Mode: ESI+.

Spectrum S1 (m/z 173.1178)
(67.0549 0.02)|(91.0548 0.02)|(95.0864 0.09) = C7H11+ (loss of C2H6O3)|(109.1010 0.07) = C8H13+ (loss of CH2O2 + H2O)|(115.1133 0.03)|(119.0845 0.05)|(127.0248 0.02)|(127.1128 0.02)|(128.9505 0.20)|(131.9290 0.07)|(131.9522 0.04)|(137.0955 0.12) = C9H13O+ (loss of 2 H2O)|(142.9633 0.02)|(145.0607 0.02)|(145.1003 0.06)|(145.1219 0.04)|(154.9661 0.06)|(155.1061 1.00) = C9H15O2+ (loss of H2O)|(155.1415 0.02)
Likely formula C9H16O3 ([M+H]+, ion C9H17O3+). Retention time: 15.4 min.
Chance of each structure for C9H16O3 [M+H]+: 14% 4-oxononanoic acid, CCCCCC(=O)CCC(=O)O; 6% 6-(2-hydroxybutyl)oxan-2-one, CCC(O)CC1CCCC(=O)O1; 80% none of these

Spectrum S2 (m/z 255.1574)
(57.0724 0.03)|(83.0884 0.02)|(109.1016 0.02)|(137.0958 0.03)|(139.0749 0.03)|(145.0998 0.02)|(149.1319 0.06)|(151.1482 0.03)|(153.0894 0.03)|(167.1437 0.02)|(173.1313 0.03)|(191.1463 0.04)|(193.1569 0.03)|(195.1374 1.00) = C10H20NaO2+ (loss of C2H4O2)|(195.9429 0.02)|(196.9146 0.03)|(197.1532 0.04)|(197.1896 0.02)|(199.1283 0.02)|(208.9486 0.02)|(214.0353 0.07)|(214.0595 0.02)|(219.2119 0.02)|(236.9438 0.03)|(237.0996 0.02)|(237.1480 0.10) = C12H22NaO3+ (loss of H2O)|(237.2193 0.04)|(255.1604 0.79) = C12H24NaO4+ precursor
The ion is C12H24NaO4+. Retention time: 17.2 min.

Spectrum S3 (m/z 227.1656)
(69.0712 0.05) = C5H9+ (loss of C8H14O3)|(81.0715 0.05) = C6H9+ (loss of C7H14O3)|(83.0864 0.07) = C6H11+ (loss of C7H12O3)|(93.0699 0.05) = C7H9+ (loss of C6H14O3)|(95.0870 0.06) = C7H11+ (loss of C6H12O3)|(97.0635 0.05)|(97.1013 0.08) = C7H13+ (loss of C6H10O3)|(107.0875 0.08)|(121.1013 0.09) = C9H13+ (loss of C4H10O3)|(125.0953 0.08)|(131.0850 0.07) = C10H11+ (loss of C3H12O3)|(135.1167 0.22) = C10H15+ (loss of C3H8O3)|(139.1145 0.07)|(139.1437 0.05)|(149.1307 0.16)|(151.1106 0.07)|(153.1267 0.19)|(163.1478 0.60) = C12H19+ (loss of CH2O2 + H2O)|(173.1325 0.24) = C13H17+ (loss of 3 H2O)|(177.1294 0.15) = C12H17O+ (loss of CH6O2)|(181.1577 0.30)|(186.0073 0.11)|(191.1456 0.09) = C13H19O+ (loss of 2 H2O)|(191.1831 0.05)|(209.1538 0.46) = C13H21O2+ (loss of H2O)|(209.1944 0.05)|(211.0261 0.06)|(227.1647 1.00) = C13H23O3+ precursor
The ion is C13H23O3+. Retention time: 17.3 min.

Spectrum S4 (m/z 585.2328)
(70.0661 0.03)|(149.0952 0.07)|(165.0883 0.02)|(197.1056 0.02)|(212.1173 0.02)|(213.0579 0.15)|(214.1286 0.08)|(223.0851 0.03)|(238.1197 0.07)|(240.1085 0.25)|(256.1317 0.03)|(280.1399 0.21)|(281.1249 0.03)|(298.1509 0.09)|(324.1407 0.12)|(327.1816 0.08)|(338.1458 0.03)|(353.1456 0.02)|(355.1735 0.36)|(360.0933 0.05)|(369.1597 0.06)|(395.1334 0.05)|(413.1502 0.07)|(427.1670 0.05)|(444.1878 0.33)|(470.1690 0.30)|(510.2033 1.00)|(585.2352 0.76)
Unassigned. Retention time: 15.3 min.

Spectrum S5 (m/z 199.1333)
(69.0717 0.24)|(71.0501 0.04) = C4H7O+ (loss of C7H12O2)|(111.1171 1.00) = C8H15+ (loss of C3H4O3)|(135.1167 0.10) = C10H15+ (loss of CH2O2 + H2O)|(153.1271 0.07) = C10H17O+ (loss of CH2O2)|(157.9806 0.04)|(199.1351 0.13) = C11H19O3+ precursor
The ion is C11H19O3+. Retention time: 15.5 min.

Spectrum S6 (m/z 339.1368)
(120.0825 0.05) = C8H10N+|(146.0644 0.03)|(265.1362 0.12) = C17H17N2O+ (loss of C2H2O3)|(293.1293 1.00) = C18H17N2O2+ (loss of CH2O2)|(321.1221 0.17)
Likely formula C19H18N2O4 ([M+H]+, ion C19H19N2O4+). Likely class: Carboxylic acids and derivatives. Retention time: 17.2 min.
Chance of each structure for C19H18N2O4 [M+H]+: 48% O=C(O)C(Cc1ccccc1)N1C(=O)NC(Cc2ccccc2)C1=O; 52% none of these

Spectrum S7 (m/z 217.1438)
(57.0722 0.02)|(69.0714 0.21) = C5H9+ (loss of C6H12O4)|(71.0510 0.03)|(71.0865 0.03)|(85.1015 0.02)|(89.0607 0.11) = C4H9O2+ (loss of C7H12O2)|(111.0450 0.02)|(111.1172 1.00) = C8H15+ (loss of C3H6O4)|(129.0702 0.07) = C10H9+ (loss of CH12O4)|(129.1275 0.40) = C8H17O+ (loss of C3H4O3)|(135.1186 0.03)|(147.0807 0.03)|(153.1287 0.04)|(155.0710 0.08) = C8H11O3+ (loss of C3H10O)|(157.9669 0.02)|(158.0009 0.02)|(158.9730 0.03)|(173.0818 0.14) = C8H13O4+ (loss of C3H8)|(199.0936 0.02)|(199.1348 0.25) = C11H19O3+ (loss of H2O)|(199.1686 0.29)
Likely formula C11H20O4 ([M+H]+, ion C11H21O4+). Retention time: 15.5 min.
Chance of each structure for C11H20O4 [M+H]+: 10% Undecanedioic acid, O=C(O)CCCCCCCCCC(=O)O; 90% none of these

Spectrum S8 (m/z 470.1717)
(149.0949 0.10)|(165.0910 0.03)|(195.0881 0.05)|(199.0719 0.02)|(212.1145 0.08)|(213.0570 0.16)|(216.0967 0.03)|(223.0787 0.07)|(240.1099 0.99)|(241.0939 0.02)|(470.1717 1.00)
Unknown. Retention time: 15.0 min.

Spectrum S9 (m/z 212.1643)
(97.1015 0.01)|(111.0825 0.01)|(121.1038 0.01)|(128.1069 0.01)|(137.9652 0.02)|(138.9643 0.01)|(149.1306 0.08)|(154.1268 0.01)|(159.1188 0.02) = C12H15+ (loss of 2 H2O + NH3)|(165.8981 0.01)|(166.1585 0.16) = C11H20N+ (loss of CH2O2)|(167.1425 0.06) = C11H19O+ (loss of CH3NO)|(170.9530 0.01)|(170.9837 0.02)|(171.0195 0.01)|(171.1756 0.02)|(177.1271 0.04) = C12H17O+ (loss of H2O + NH3)|(177.1571 0.01)|(184.1682 0.05)|(194.1548 0.37) = C12H20NO+ (loss of H2O)|(195.1425 0.03)|(212.1649 1.00) = C12H22NO2+ precursor
The ion is C12H22NO2+. This ion alone may not settle the call. Retention time: 15.0 min.

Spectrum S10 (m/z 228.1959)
(81.0714 0.03) = C6H9+ (loss of C7H17NO2)|(83.0870 0.03) = C6H11+ (loss of C7H15NO2)|(95.0854 0.05) = C7H11+ (loss of C6H15NO2)|(97.1022 0.04) = C7H13+ (loss of C6H13NO2)|(99.0779 0.02)|(109.1003 0.05)|(111.0816 0.03) = C7H11O+ (loss of C6H15NO)|(123.0810 0.02) = C8H11O+ (loss of C5H15NO)|(128.9490 0.04)|(129.0902 0.02)|(133.1024 0.05) = C10H13+ (loss of C3H13NO2)|(137.0965 0.02)|(140.9897 0.02)|(141.9579 0.04)|(145.9549 0.02)|(147.1183 0.04) = C11H15+ (loss of C2H11NO2)|(149.1296 0.02)|(151.1109 0.02)|(151.1485 0.06) = C11H19+ (loss of C2H7NO2)|(155.1078 0.02) = C9H15O2+ (loss of C4H11N)|(171.9672 0.02)|(175.1482 0.41) = C13H19+ (loss of 2 H2O + NH3)|(186.9905 0.06)|(193.1591 0.36) = C13H21O+ (loss of H2O + NH3)|(210.1584 0.02)|(210.1866 0.02) = C13H24NO+ (loss of H2O)|(211.1704 0.29) = C13H23O2+ (loss of NH3)|(228.1965 1.00) = C13H26NO2+ precursor
The ion is C13H26NO2+. Likely class: Fatty Acyls. Retention time: 17.0 min.

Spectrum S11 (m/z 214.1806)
(81.0704 0.03) = C6H9+ (loss of C6H15NO2)|(85.0660 0.04) = C5H9O+ (loss of C7H15NO)|(95.0855 0.08) = C7H11+ (loss of C5H13NO2)|(97.0673 0.02)|(105.0749 0.02)|(109.1022 0.02) = C8H13+ (loss of C4H11NO2)|(119.0814 0.02)|(120.0917 0.01)|(121.1044 0.02)|(122.1044 0.02)|(123.0775 0.02)|(133.1024 0.04) = C10H13+ (loss of C2H11NO2)|(135.1174 0.03) = C10H15+ (loss of C2H9NO2)|(135.1289 0.01)|(137.1327 0.09) = C10H17+ (loss of C2H7NO2)|(140.9993 0.16)|(150.1026 0.02)|(151.1497 0.02)|(158.0276 0.24)|(161.1313 0.40)|(165.9024 0.01)|(172.9786 0.03)|(173.0114 0.03)|(179.1427 0.37) = C12H19O+ (loss of H2O + NH3)|(195.9178 0.02)|(196.1720 0.02)|(197.1535 0.57) = C12H21O2+ (loss of NH3)|(214.1812 1.00) = C12H24NO2+ precursor
The ion is C12H24NO2+. Retention time: 16.1 min.

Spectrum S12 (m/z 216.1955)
(83.0871 0.04) = C6H11+ (loss of C6H15NO2)|(95.0869 0.02)|(97.0688 0.02)|(97.1013 0.03) = C7H13+ (loss of C5H13NO2)|(107.0875 0.04) = C8H11+ (loss of C4H15NO2)|(109.1011 0.02)|(110.1017 0.03)|(111.0796 0.02)|(115.0663 0.02)|(121.1026 0.02)|(123.1172 0.02) = C9H15+ (loss of C3H11NO2)|(125.0967 0.04)|(127.1124 0.09) = C8H15O+ (loss of C4H11NO)|(128.1154 0.14)|(129.0993 0.02)|(133.9288 0.02)|(139.1109 0.02)|(139.1489 0.02)|(143.0036 0.02)|(157.9754 0.03)|(158.0455 0.04)|(160.0216 0.03)|(163.1488 0.54) = C12H19+ (loss of 2 H2O + NH3)|(174.9588 0.04)|(181.1585 0.49) = C12H21O+ (loss of H2O + NH3)|(198.1850 0.49) = C12H24NO+ (loss of H2O)|(199.1697 0.23) = C12H23O2+ (loss of NH3)|(216.1971 1.00) = C12H26NO2+ precursor
Likely formula C12H25NO2 ([M+H]+, ion C12H26NO2+). Retention time: 15.2 min.
Chance of each structure for C12H25NO2 [M+H]+: 16% 12-hydroxydodecanamide, NC(=O)CCCCCCCCCCCO; 4% 12-Aminododecanoic acid, NCCCCCCCCCCCC(=O)O; 80% none of these

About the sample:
Mass spectrometer: TripleTOF 5600
Run type: blank
Method: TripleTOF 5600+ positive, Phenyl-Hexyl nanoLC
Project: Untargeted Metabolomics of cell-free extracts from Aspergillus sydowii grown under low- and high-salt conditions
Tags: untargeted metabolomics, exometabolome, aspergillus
